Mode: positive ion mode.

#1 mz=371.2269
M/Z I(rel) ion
129.0657 19.2 C5H9N2O2+
129.1012 23.7 C6H13N2O+
130.0837 53.3
147.1115 31.1 C6H15N2O2+
169.1377 4.9
197.1269 100.0 C10H17N2O2+
198.1325 4.6
225.1191 5.2 C6H17N4O5+
255.1322 4.3 C12H19N2O4+
257.0699 6.6
260.1987 6.5
270.1749 7.6
371.2258 40.1 precursor
Assignment: Likely formula C17H30N4O5 ([M+H]+, ion C17H31N4O5+). Confidence 0.92. Eluted at 44 s.
Candidates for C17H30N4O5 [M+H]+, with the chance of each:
  Pyroglutamylisoleucyllysine, CCC(C)C(NC(=O)C1CCC(=O)N1)C(=O)NC(CCCCN)C(=O)O, p=0.24
  PyroGlu-Leu-Lys, CC(C)CC(NC(=O)C1CCC(=O)N1)C(=O)NC(CCCCN)C(=O)O, p=0.18
  other, p=0.58

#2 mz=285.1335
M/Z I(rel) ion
95.0539 4.2
110.0690 100.0 C5H8N3+
111.0727 4.8
120.0799 22.6 C8H10N+
130.0638 6.2 C9H8N+
138.0651 4.4 C6H8N3O+
166.0637 14.6 C12H8N+
187.0866 4.1 C11H11N2O+ loss of C4H6N2O
195.0930 4.4
197.1282 4.7
202.0735 5.6
209.1257 6.5
212.0639 5.1
212.1180 53.7 C13H14N3+ loss of C2H3NO2
213.1218 13.7
224.1195 5.3
257.1398 18.5 C14H17N4O+ loss of CO
267.1302 6.6
268.1153 4.2
268.9771 18.3
269.9817 7.2
285.1361 39.9 precursor
Assignment: Ion formula C15H17N4O2+; adduct and structure open. Confidence 1.00. Eluted at 56 s.
Candidates, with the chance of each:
  CYCLO(-HIS-PHE), O=C1NC(Cc2cnc[nH]2)C(=O)NC1Cc1ccccc1 as [M+H]+, p=0.49
  Phe-his, NC(Cc1ccccc1)C(=O)NC(Cc1cnc[nH]1)C(=O)O as [M+H-H2O]+, p=0.14
  other, p=0.37

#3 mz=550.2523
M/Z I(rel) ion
120.0794 18.5 C8H10N+
147.1133 5.6 C6H15N2O2+
153.1027 5.0 C8H13N2O+
175.0853 5.1 C10H11N2O+
175.1134 4.2
181.0984 7.0 C14H13+
187.1068 100.0 C8H15N2O3+
188.1113 18.5
199.1068 6.3 C9H15N2O3+
226.1504 5.4 C6H20N5O4+
235.1080 61.3
236.1107 8.0
244.1630 14.3 C11H22N3O3+
245.1692 4.3
263.1022 12.5 C13H15N2O4+
288.1559 11.1
Assignment: Likely formula C25H35N5O9 ([M+H]+, ion C25H36N5O9+). Confidence 0.94. Eluted at 155 s.
Candidates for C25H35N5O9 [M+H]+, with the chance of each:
  CC(NC(=O)C1CCCN1C(=O)C(NC(=O)C(Cc1ccccc1)NC(=O)C(N)CC(=O)O)C(C)O)C(=O)O (in silico), p=0.21
  other, p=0.79

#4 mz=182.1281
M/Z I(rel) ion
124.0489 61.7 C5H6N3O+ loss of C4H10
126.0649 18.1 C5H8N3O+ loss of C4H8
139.0728 100.0
140.0803 13.3 C6H10N3O+ loss of C3H6
182.1276 28.2 precursor
Assignment: Likely formula C9H15N3O ([M+H]+, ion C9H16N3O+). Confidence 0.98. Eluted at 163 s.

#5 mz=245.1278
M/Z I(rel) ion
97.0365 6.2
98.0486 5.3
98.0619 7.2
103.0561 7.0
120.0781 30.2
121.0836 6.8
123.0854 5.5
129.0997 4.7
130.0858 7.9 C6H12NO2+
137.0736 6.6
139.0746 6.0 C8H11O2+
145.0717 4.7
153.0650 5.0 C7H9N2O2+ loss of C7H8
154.0719 100.0
154.1601 6.0
155.0747 12.4
172.1128 27.5
181.0733 5.4 C12H9N2+ loss of C2H8O2
185.1005 6.8
201.0707 4.6
215.0285 4.8
217.1310 13.7 C13H17N2O+ loss of CO
Assignment: Likely formula C14H16N2O2 ([M+H]+, ion C14H17N2O2+). Confidence 0.90. Eluted at 180 s.
Candidates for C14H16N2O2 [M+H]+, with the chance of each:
  cyclo(L-Phe-D-Pro), O=C1NC(Cc2ccccc2)C(=O)N2CCCC12, p=0.24
  other, p=0.76

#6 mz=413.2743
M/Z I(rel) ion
114.0654 18.9 C4H8N3O+
120.0733 10.2
129.1005 23.0 C6H13N2O+
141.1011 73.2 C7H13N2O+
142.0898 10.3
147.1144 12.4 C11H15+
157.1344 9.1
169.0975 53.8 C8H13N2O2+
175.1182 10.2 C6H15N4O2+
183.1489 100.0 C10H19N2O+
211.1112 9.8 C15H15O+
211.1437 40.4 C11H19N2O2+
212.1487 10.2
215.1358 12.2 C10H19N2O3+
226.1183 12.4 C10H16N3O3+
226.1568 12.3 C16H20N+
229.1560 65.0
230.1587 10.5
244.1647 9.3 C11H22N3O3+
245.1826 15.8 C12H25N2O3+
282.1823 9.2 C19H24NO+
342.2326 11.5
Assignment: Likely formula C20H36N4O5 ([M+H]+, ion C20H37N4O5+). Confidence 0.93. Eluted at 181 s.
Candidates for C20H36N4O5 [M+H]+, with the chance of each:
  CCC(C)C(NC(=O)C(CC(C)C)NC(=O)C1CCCN1C(=O)C(C)N)C(=O)O (in silico), p=0.05
  CC(C)CC(NC(=O)C(CC(C)C)NC(=O)C1CCCN1C(=O)C(C)N)C(=O)O (in silico), p=0.04
  CCC(C)C(NC(=O)C(NC(=O)C1CCCN1C(=O)C(C)N)C(C)CC)C(=O)O (in silico), p=0.03
  CCC(C)C(NC(=O)C1CCCN1C(=O)C(C)N)C(=O)NC(CC(C)C)C(=O)O (in silico), p=0.03
  other, p=0.85

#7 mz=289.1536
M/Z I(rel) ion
120.0768 4.3
130.0626 23.9
132.0434 16.3 C8H6NO+
144.0992 12.1
146.0562 6.1
156.0976 5.8
157.0732 5.8
158.0596 100.0 C10H8NO+
159.0637 12.5
160.0755 17.7 C10H10NO+
175.0863 12.5 C10H11N2O+
176.0686 4.1 C10H10NO2+
187.0860 7.7 C11H11N2O+
204.0671 4.9
243.1491 50.0 C15H19N2O+ loss of CH2O2
244.1532 9.0
245.1640 4.3 C15H21N2O+ loss of CO2
289.1535 18.0 precursor
Assignment: Likely formula C16H20N2O3 ([M+H]+, ion C16H21N2O3+). Confidence 0.78. Eluted at 190 s.

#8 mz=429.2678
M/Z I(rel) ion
114.0676 6.6
116.0684 4.2
120.0761 7.1 C3H10N3O2+
128.1063 5.5 C7H14NO+
129.1004 5.9 C6H13N2O+
132.1022 9.6 C6H14NO2+
147.1139 5.4
173.1280 53.5 C8H17N2O2+
174.1359 4.2
175.1198 4.8
183.1138 21.6
183.1468 7.4 C10H19N2O+
197.1289 6.1 C10H17N2O2+
201.1234 9.6 C9H17N2O3+
213.0905 5.1 C14H13O2+
219.1341 7.2 C9H19N2O4+
226.1488 5.3
229.1551 100.0
230.1571 21.4
235.1613 4.8
244.1564 5.1
255.0632 7.2
Assignment: Likely formula C20H36N4O6 ([M+H]+, ion C20H37N4O6+). Confidence 0.93. Eluted at 191 s.
Candidates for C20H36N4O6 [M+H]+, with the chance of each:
  CCC(C)C(NC(=O)C1CCCN1C(=O)C(NC(=O)C(N)C(C)O)C(C)C)C(=O)O (in silico), p=0.07
  CC(C)CC(NC(=O)C1CCCN1C(=O)C(NC(=O)C(N)C(C)O)C(C)C)C(=O)O (in silico), p=0.06
  other, p=0.87

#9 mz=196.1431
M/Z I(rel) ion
124.0492 63.9 C5H6N3O+ loss of C5H12
126.0643 32.1 C5H8N3O+ loss of C5H10
126.1285 9.8
127.0659 4.3
138.0627 9.8
139.0727 100.0
140.0785 6.8
168.1479 8.2 C9H18N3+ loss of CO
196.1444 89.3 precursor
Assignment: Likely formula C10H17N3O ([M+H]+, ion C10H18N3O+). Confidence 0.91. Eluted at 217 s.
Candidates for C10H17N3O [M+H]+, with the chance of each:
  CCCCCC=C1C(=O)NC(=N)N1C (in silico), p=0.15
  4-[[methyl(pentyl)amino]methylidene]-1H-imidazol-5-one, CCCCCN(C)C=C1N=CNC1=O, p=0.06
  2-amino-4-methyl-5-(3-methylbutyl)-1H-pyrimidin-6-one, Cc1nc(N)[nH]c(=O)c1CCC(C)C, p=0.04
  other, p=0.75

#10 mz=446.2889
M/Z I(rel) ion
145.0994 15.2 C11H13+
157.0996 22.1 C12H13+
158.0799 16.1 C7H12NO3+
183.1162 23.8 C14H15+
185.1326 19.6 C14H17+
197.1340 14.7
199.1468 39.3 C15H19+
209.1317 48.0 C16H17+
211.1464 24.7 C16H19+
223.1462 16.8 C17H19+
225.1652 16.0
227.1420 68.8 C16H19O+
235.1476 26.1 C18H19+
253.1590 45.8 C18H21O+
261.1613 17.9
267.1709 16.5 C19H23O+
317.2236 31.2 C24H29+
318.2299 14.8
335.2357 100.0 C24H31O+
336.2365 29.3
353.2468 14.7 C24H33O2+ loss of C2H7NO3
410.2656 14.3 C26H36NO3+ loss of 2 H2O
Assignment: Ion formula C26H40NO5+; adduct and structure open. Confidence 0.99. Eluted at 238 s.

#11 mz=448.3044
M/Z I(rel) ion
105.0674 25.9
107.0836 29.3 C8H11+
145.0993 26.7 C11H13+
147.1148 33.0 C11H15+
157.0990 35.6 C12H13+
158.0791 58.6 C7H12NO3+
159.1164 44.6 C12H15+
161.1322 34.4 C12H17+
185.1324 26.6 C14H17+
197.1285 30.8
199.1492 82.9
209.1303 81.8 C16H17+
210.1327 28.7
211.1468 35.9 C16H19+
213.1629 55.4 C16H21+
227.1400 60.3 C16H19O+
227.1781 40.6 C17H23+
319.2394 54.0 C24H31+
335.2306 27.1
337.2520 100.0 C24H33O+
338.2508 38.2
412.2838 85.5 C26H38NO3+ loss of 2 H2O
Assignment: [M+H-H2O]+ of C26H43NO6: glycocholic acid, CC(CCC(=O)NCC(=O)O)C1CCC2C3C(O)CC4CC(O)CCC4(C)C3CC(O)C12C, or an isomer much like it. Confidence 1.00. Eluted at 242 s.
Candidates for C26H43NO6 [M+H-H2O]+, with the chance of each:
  glycocholic acid, CC(CCC(=O)NCC(=O)O)C1CCC2C3C(O)CC4CC(O)CCC4(C)C3CC(O)C12C, p=0.46
  CC(CCC(=O)NCC(=O)O)C1CCC2C3(O)CCC4CC(O)CCC4(C)C3CC(O)C12C, p=0.09
  other, p=0.45

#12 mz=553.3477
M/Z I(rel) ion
145.0596 29.9
163.0710 19.8 C5H11N2O4+
166.0535 14.6
171.1169 10.1
209.1292 11.5 C16H17+
213.1654 10.8
227.1437 15.2 C16H19O+
293.2245 23.0 C22H29+
295.2410 17.1 C22H31+
319.2417 44.7
320.2421 11.5
337.2513 100.0
338.2527 22.9
366.2752 18.5
394.2717 71.4 C26H36NO2+
395.2679 24.5
412.2789 22.7
438.3015 10.6
455.2953 10.1
481.3115 14.1
499.3199 13.2 C27H47O8+ loss of C2H2N2
551.4010 20.8
Assignment: Level 3: related to the [M+H]+ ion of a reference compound, CC(CCC(=O)NCC(=O)NCC(=O)O)C1CCC2C3C(O)CC4CC(O)CCC4(C)C3CC(O)C12C, with +CH2O (+30.0106 Da). Formula C29H48N2O8, [M+H]+. The scaffold is a hypothesis. Eluted at 262 s.

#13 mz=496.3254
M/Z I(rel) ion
106.0473 19.7
145.1000 9.9 C11H13+
159.1168 12.2 C12H15+
185.1287 9.8
188.0917 20.0 C8H14NO4+
199.1478 22.2 C15H19+
209.1319 35.0 C16H17+
211.1470 15.3 C16H19+
213.1629 30.2 C16H21+
225.1619 10.9 C17H21+
227.1429 42.8 C16H19O+
227.1783 17.8 C17H23+
229.1602 10.9
309.2569 28.0
319.2411 48.3 C24H31+
320.2433 13.2
335.2314 12.4
337.2514 100.0 C24H33O+
338.2553 26.5
355.2596 15.8
442.2935 78.0 C27H40NO4+ loss of 3 H2O
443.2939 18.9
Assignment: [M+H]+ of Ser-CA (C27H45NO7); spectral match. CC(CCC(=O)NC(CO)C(=O)O)C1CCC2C3C(O)CC4CC(O)CCC4(C)C3CC(O)C12C. Eluted at 265 s.

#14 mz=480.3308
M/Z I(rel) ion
158.0800 10.4 C7H12NO3+
159.1163 8.7 C12H15+
172.0958 11.6 C8H14NO3+
199.1463 16.5 C15H19+
209.1310 27.0 C16H17+
211.1479 11.6 C16H19+
213.1632 23.3 C16H21+
225.1622 9.2 C17H21+
227.1415 34.2 C16H19O+
227.1788 16.1 C17H23+
229.1582 8.3 C16H21O+
241.1620 6.9
241.1952 8.4 C18H25+
295.2412 6.6
319.2405 48.7 C24H31+
337.2503 96.7 C24H33O+
338.2552 12.8
412.2826 100.0 C26H38NO3+ loss of CH8O3
413.2864 6.8
426.2978 29.7 C27H40NO3+ loss of 3 H2O
427.3032 9.0
430.2922 15.4 C26H40NO4+ loss of CH6O2
Assignment: Ion formula C27H46NO6+; adduct and structure open. Confidence 1.00. Eluted at 284 s.

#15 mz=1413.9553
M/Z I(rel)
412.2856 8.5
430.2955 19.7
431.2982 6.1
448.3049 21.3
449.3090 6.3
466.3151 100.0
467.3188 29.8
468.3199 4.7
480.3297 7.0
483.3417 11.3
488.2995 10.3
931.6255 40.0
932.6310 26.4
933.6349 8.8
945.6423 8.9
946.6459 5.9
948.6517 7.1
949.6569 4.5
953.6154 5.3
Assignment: No annotation. Eluted at 287 s.

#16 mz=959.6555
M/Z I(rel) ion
319.2387 4.9
337.2517 23.6 C24H33O+
338.2530 4.8
412.2838 53.5 C26H38NO3+
413.2849 11.1
426.2987 100.0 C27H40NO3+
427.3020 23.1
430.2932 42.0 C26H40NO4+
431.2964 9.4
444.3084 60.4 C27H42NO4+
445.3119 12.6
448.3054 22.0
449.3039 4.4
462.3201 31.2 C27H44NO5+
463.3230 6.3
466.3147 37.7 C26H44NO6+
467.3204 6.6
480.3298 67.7 C27H46NO6+
481.3365 12.5
488.2983 6.1 C28H42NO6+
489.2980 6.0
490.3037 4.9
Assignment: Ion formula C54H91N2O12+; adduct and structure open. Confidence 0.95. Eluted at 293 s.

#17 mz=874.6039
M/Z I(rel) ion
319.2403 4.6 C24H31+
337.2510 20.6 C24H33O+
338.2539 5.6
412.2827 100.0 C26H38NO3+
413.2857 28.4
414.2895 4.4
430.2931 65.3 C26H40NO4+
431.2970 18.4
448.3034 24.4 C26H42NO5+
449.3075 6.9
466.3140 22.5 C26H44NO6+
467.3172 6.3
Assignment: Ion formula C50H84NO11+; adduct and structure open. This ion alone may not settle the call. Confidence 0.93. Eluted at 298 s.

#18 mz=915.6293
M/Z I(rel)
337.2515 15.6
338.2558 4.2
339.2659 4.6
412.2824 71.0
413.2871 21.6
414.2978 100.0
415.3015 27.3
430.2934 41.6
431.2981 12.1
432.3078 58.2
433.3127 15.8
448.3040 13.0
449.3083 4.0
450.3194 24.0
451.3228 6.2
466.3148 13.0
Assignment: No confident match or formula. Eluted at 302 s.

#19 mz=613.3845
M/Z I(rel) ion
120.0804 50.5 C8H10N+
166.0860 85.6 C9H12NO2+
177.1016 20.0 C10H13N2O+
201.1569 12.6 C10H21N2O2+
209.1274 18.1 C11H17N2O2+
223.1062 61.4 C11H15N2O3+
227.1463 14.9
227.1744 13.4 C12H23N2O2+
293.2254 22.4 C22H29+
295.2097 13.7 C14H31O6+
295.2415 22.3 C22H31+
296.2218 12.7 C17H30NO3+
305.1531 13.7 C21H21O2+
319.2429 37.3
337.2499 100.0 C24H33O+
338.2565 24.7
366.2762 18.6 C25H36NO+
369.3243 18.5 C25H41N2+
394.2751 79.8
395.2786 27.6
412.2866 43.5
559.3544 16.9 C35H47N2O4+ loss of 3 H2O
Assignment: Likely formula C35H52N2O7 ([M+H]+, ion C35H53N2O7+). Confidence 0.94. Eluted at 306 s.
Candidates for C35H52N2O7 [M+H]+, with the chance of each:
  CC(CCC(=O)NCC(=O)NC(Cc1ccccc1)C(=O)O)C1CCC2C3C(O)CC4CC(O)CCC4(C)C3CC(O)C12C (in silico), p=0.21
  other, p=0.79

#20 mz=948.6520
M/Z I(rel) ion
337.2512 13.7 C24H33O+
412.2831 83.1 C26H38NO3+
413.2885 26.3
414.2963 10.2
430.2936 89.2 C26H40NO4+
431.2978 24.0
432.3018 6.4
448.3038 47.0 C26H42NO5+
449.3083 12.4
450.3155 4.0
466.3152 100.0
467.3183 27.7
468.3214 5.4
488.3016 5.3
Assignment: Ion formula C52H90N3O12+; adduct and structure open. Class: Steroids and steroid derivatives. This ion alone may not settle the call. Confidence 0.94. Eluted at 327 s.

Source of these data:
Source given for the study: animalia
MS platform: maXis
Preparation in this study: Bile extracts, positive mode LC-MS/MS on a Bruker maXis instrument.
Method: positive mode LC-MS/MS, maXis
Material: bile
Dataset: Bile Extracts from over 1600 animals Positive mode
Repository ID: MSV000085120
